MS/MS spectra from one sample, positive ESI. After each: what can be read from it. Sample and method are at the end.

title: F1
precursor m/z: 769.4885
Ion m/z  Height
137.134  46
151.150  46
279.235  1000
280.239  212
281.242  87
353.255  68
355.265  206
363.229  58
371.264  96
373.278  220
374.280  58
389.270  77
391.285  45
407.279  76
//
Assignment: No confident match or formula. RT = 5.4 min

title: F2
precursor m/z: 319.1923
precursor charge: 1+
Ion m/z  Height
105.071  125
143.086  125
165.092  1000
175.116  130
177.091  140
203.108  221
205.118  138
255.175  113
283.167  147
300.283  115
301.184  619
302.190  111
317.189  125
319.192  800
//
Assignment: The ion is C19H27O4+. RT = 5.6 min

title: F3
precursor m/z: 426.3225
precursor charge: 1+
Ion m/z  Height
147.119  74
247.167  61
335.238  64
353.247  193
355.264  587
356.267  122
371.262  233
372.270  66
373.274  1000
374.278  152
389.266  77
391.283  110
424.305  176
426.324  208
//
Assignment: C24H40O5, [M+NH4]+: cholic acid or an isomer (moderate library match). CC(CCC(=O)O)C1CCC2C3C(O)CC4CC(O)CCC4(C)C3CC(O)C12C. (Lipids and lipid-like molecules > Steroids and steroid derivatives). RT = 5.6 min

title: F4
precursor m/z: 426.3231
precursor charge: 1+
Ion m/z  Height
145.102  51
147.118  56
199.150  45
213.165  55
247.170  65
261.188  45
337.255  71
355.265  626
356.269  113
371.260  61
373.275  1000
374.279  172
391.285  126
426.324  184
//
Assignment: Fragment formulas: 373.275 C24H37O3+, 355.265 C24H35O2+. Formula C24H40O5, ion [M+NH4]+. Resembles cholic acid (CC(CCC(=O)O)C1CCC2C3C(O)CC4CC(O)CCC4(C)C3CC(O)C12C) but not peak for peak; possibly an isomer. Class: Lipids and lipid-like molecules / Steroids and steroid derivatives. RT = 5.6 min

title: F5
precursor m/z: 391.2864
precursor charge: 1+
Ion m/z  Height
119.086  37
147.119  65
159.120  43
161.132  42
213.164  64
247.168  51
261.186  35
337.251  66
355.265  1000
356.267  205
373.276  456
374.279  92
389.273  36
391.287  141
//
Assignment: Assigned ions: 373.276 C24H37O3+, 355.265 C24H35O2+, 147.119 C11H15+. The ion is C24H39O4+. Likely class: Steroids and steroid derivatives. RT = 5.7 min

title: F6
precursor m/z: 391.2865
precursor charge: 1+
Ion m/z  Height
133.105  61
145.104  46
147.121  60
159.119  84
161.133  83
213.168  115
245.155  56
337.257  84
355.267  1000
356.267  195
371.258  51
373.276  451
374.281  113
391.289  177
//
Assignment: Main product ions: 373.276 C24H37O3+, 355.267 C24H35O2+. The ion is C24H39O4+. Likely class: Steroids and steroid derivatives. RT = 5.8 min

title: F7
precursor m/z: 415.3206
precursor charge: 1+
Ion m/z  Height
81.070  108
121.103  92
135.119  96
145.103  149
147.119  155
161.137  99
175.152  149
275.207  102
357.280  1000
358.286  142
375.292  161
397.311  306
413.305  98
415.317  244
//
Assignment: The ion is C27H43O3+. Likely class: Steroids and steroid derivatives. RT = 5.8 min

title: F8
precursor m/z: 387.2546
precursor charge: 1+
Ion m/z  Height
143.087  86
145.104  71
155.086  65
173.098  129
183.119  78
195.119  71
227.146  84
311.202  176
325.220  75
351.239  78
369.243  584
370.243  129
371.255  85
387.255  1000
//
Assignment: The ion is C24H35O4+. Likely class: Steroids and steroid derivatives. RT = 5.9 min.
Candidates, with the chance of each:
- 12alpha-hydroxy-3-oxochola-4,6-dien-24-oate, CC(CCC(=O)O)C1CCC2C3C=CC4=CC(=O)CCC4(C)C3CC(O)C12C as [M+H]+ 0.30
- 7alpha,12alpha-dihydroxy-3-oxochol-4-en-24-oate, CC(CCC(=O)O)C1CCC2C3C(O)CC4=CC(=O)CCC4(C)C3CC(O)C12C as [M+H-H2O]+ 0.05
- not listed 0.65

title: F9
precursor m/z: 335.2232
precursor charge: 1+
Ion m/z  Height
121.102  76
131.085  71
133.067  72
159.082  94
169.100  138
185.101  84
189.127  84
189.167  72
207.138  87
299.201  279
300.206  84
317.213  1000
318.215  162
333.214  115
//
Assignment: The ion is C20H31O4+. RT = 5.9 min

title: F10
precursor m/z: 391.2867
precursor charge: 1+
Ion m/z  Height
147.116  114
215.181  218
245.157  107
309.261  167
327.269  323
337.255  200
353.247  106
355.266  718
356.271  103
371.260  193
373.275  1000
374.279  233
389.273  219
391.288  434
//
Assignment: The ion is C24H39O4+. Likely class: Steroids and steroid derivatives. RT = 6.0 min

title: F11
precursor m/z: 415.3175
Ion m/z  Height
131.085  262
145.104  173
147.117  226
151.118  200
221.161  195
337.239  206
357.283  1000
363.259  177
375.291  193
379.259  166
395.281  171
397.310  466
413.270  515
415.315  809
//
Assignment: Unassigned. RT = 6.0 min

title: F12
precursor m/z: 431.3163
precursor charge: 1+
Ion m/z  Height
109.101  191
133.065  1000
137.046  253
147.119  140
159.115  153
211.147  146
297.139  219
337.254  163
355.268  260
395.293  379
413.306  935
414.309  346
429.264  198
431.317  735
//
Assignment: The ion is C27H43O4+. RT = 6.1 min

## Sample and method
Species: Mus musculus
MS platform: maXis
Preparation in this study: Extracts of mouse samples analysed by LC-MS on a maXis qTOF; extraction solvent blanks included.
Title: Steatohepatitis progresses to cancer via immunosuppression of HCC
Tags: HCC, NAFLD, NASH
Repository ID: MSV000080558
